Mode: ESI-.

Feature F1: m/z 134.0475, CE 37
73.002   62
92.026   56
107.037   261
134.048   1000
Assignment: Fragments: 107.037 C4H3N4-, 92.026 C4H2N3-. The ion is C5H4N5-. Estimated probability 1.00. Elutes at 0.9 min.

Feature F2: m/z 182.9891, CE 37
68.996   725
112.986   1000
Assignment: Fragments: 112.986 C2F3O2-, 68.996 CF3-. The ion is C3HF6O2-. Estimated probability 1.00. Elutes at 1.0 min.

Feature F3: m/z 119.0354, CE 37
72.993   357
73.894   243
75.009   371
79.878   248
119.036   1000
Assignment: Fragment formulas: 75.009 C2H3O3-, 72.993 C2HO3-. The ion is C4H7O4-. Estimated probability 1.00. Elutes at 1.1 min.

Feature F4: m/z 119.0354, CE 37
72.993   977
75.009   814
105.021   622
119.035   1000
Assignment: Main product ions: 105.021 C3H5O4-, 75.009 C2H3O3-, 72.993 C2HO3-. The ion is C4H7O4-. Estimated probability 1.00. Elutes at 1.5 min.

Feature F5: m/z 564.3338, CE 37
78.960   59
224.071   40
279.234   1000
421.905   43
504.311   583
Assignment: Fragment formulas: 504.311 C25H47NO7P-, 279.234 C18H31O2-, 78.960 O3P-. Level 3: LPC 18:2 | C26H50NO7P | [M+HCOO]-. Double-bond position and branching are not determined. Elutes at 1.5 min.

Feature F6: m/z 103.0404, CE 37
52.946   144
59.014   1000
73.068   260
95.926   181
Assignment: The ion is C4H7O3-. Estimated probability 1.00. Elutes at 1.8 min.

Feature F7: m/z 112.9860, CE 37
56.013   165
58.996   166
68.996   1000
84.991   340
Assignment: Fragments: 84.991 CF3O-, 68.996 CF3-. The ion is C2F3O2-. Possibly formed in the source. Estimated probability 1.00. Elutes at 4.6 min.

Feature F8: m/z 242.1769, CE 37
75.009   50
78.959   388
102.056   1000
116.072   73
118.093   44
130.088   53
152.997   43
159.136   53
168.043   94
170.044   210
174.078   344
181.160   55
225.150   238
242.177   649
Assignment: Main product ions: 225.150 C13H21O3-, 181.160 C12H21O-, 130.088 C6H12NO2-, 116.072 C5H10NO2-, 102.056 C4H8NO2-, 75.009 C2H3O3-. Ion C13H24NO3-, likely [M-H]- of C13H25NO3; structure open. Estimated probability 0.93. Elutes at 5.1 min.

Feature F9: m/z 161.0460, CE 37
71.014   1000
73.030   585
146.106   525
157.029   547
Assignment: Main product ions: 73.030 C3H5O2-, 71.014 C3H3O2-. The ion is C6H9O5-. Estimated probability 1.00. Elutes at 5.3 min.

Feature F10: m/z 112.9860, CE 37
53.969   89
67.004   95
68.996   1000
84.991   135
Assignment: Fragment formulas: 84.991 CF3O-, 68.996 CF3-. Ion C2F3O2-, likely [M-H]- of C2HF3O2; structure open. Estimated probability 0.98. Elutes at 5.4 min.
Candidates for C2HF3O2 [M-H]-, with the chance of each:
- Trifluoroacetic acid, O=C(O)C(F)(F)F, p=0.30
- 2,2-difluoro-2-hydroxyacetyl fluoride, O=C(F)C(O)(F)F, p=0.19
- fluoro 2,2-difluoroacetate, O=C(OF)C(F)F, p=0.04
- none of these, p=0.47

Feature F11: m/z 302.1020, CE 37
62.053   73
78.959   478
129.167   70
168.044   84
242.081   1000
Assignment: Fragment formulas: 242.081 C7H17NO6P-, 168.044 C4H11NO4P-, 78.959 O3P-. The ion is C9H21NO8P-. Estimated probability 1.00. Elutes at 5.5 min.
Candidates, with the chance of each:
- Glycero-3-phosphocholine, C[N+](C)(C)CCOP(=O)([O-])OCC(O)CO as [M+HCOO]-, p=0.28
- CN(C)CCOP(=O)(O)OCC(O)CO as [M+CH3COO]-, p=0.09
- beta-glycerylphosphocholine, C[N+](C)(C)CCOP(=O)([O-])OC(CO)CO as [M+HCOO]-, p=0.05
- none of these, p=0.58

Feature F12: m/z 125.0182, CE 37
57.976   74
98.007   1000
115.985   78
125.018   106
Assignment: Fragment formulas: 98.007 C4H4NS-, 57.976 CNS-. Ion C5H5N2S-, likely [M-H]- of C5H6N2S; structure open. Estimated probability 0.99. Elutes at 5.8 min.
Candidates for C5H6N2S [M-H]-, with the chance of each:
- 2-isothiocyanato-2-methylpropanenitrile, CC(C)(C#N)N=C=S, p=0.07
- CCC(C#N)SC#N (in silico), p=0.04
- none of these, p=0.89

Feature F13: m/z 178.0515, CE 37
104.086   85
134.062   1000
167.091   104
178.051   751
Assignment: Ion C9H8NO3-, likely [M-H]- of C9H9NO3; structure open. Estimated probability 0.98. Elutes at 5.9 min.
Candidates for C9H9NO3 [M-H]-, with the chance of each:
- 4-Acetamidobenzoic acid, CC(=O)Nc1ccc(C(=O)O)cc1, p=0.30
- Hippuric acid, O=C(O)CNC(=O)c1ccccc1, p=0.06
- none of these, p=0.64

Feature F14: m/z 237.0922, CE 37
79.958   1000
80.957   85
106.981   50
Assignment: C8H18N2O4S, seen as [M-H]-; assigned to 4-(2-Hydroxyethyl)-1-piperazineethanesulfonic acid, O=S(=O)(O)CCN1CCN(CCO)CC1. Likely class: Diazinanes. Estimated probability 0.94. Elutes at 6.4 min.
Candidates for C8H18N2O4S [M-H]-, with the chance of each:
- 4-(2-Hydroxyethyl)-1-piperazineethanesulfonic acid, O=S(=O)(O)CCN1CCN(CCO)CC1, p=0.94
- none of these, p=0.06

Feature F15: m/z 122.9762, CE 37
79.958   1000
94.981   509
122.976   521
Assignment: Ion C2H3O4S-, likely [M-H]- of C2H4O4S; structure open. Likely class: Organic sulfonic acids and derivatives. Estimated probability 0.99. Elutes at 6.6 min.
Candidates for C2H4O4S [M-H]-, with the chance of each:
- Sulfoacetaldehyde, O=CCS(=O)(=O)O, p=0.48
- oxirane-2-sulfonic acid, O=S(=O)(O)C1CO1, p=0.04
- none of these, p=0.48

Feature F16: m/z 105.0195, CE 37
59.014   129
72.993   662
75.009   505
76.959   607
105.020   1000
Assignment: The ion is C3H5O4-. Estimated probability 1.00. Elutes at 6.7 min.

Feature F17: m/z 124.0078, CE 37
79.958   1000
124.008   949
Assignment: Ion C2H6NO3S-, likely [M-H]- of C2H7NO3S; structure open. Estimated probability 0.97. Elutes at 6.8 min.
Candidates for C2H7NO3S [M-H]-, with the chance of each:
- Taurine, NCCS(=O)(=O)O, p=0.30
- none of these, p=0.70

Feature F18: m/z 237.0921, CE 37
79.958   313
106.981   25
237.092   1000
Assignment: C8H18N2O4S, seen as [M-H]-; assigned to 4-(2-Hydroxyethyl)-1-piperazineethanesulfonic acid, O=S(=O)(O)CCN1CCN(CCO)CC1. Estimated probability 0.94. Elutes at 6.8 min.
Candidates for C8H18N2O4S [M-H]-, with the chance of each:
- 4-(2-Hydroxyethyl)-1-piperazineethanesulfonic acid, O=S(=O)(O)CCN1CCN(CCO)CC1, p=0.94
- none of these, p=0.06

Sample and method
Sample origin: Mus musculus
Acquired on: Thermo Q Exactive Plus Orbitrap
Genotype: wild type
Time: 60 min after glutamine
Treatment: 5 mM glutamine resupply after glutamine-free medium
Material: primary hepatocytes
Run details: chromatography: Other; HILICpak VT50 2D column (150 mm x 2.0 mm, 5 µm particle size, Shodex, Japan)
Dataset: GLS2KO vs WT mouse hepatocytes
Repository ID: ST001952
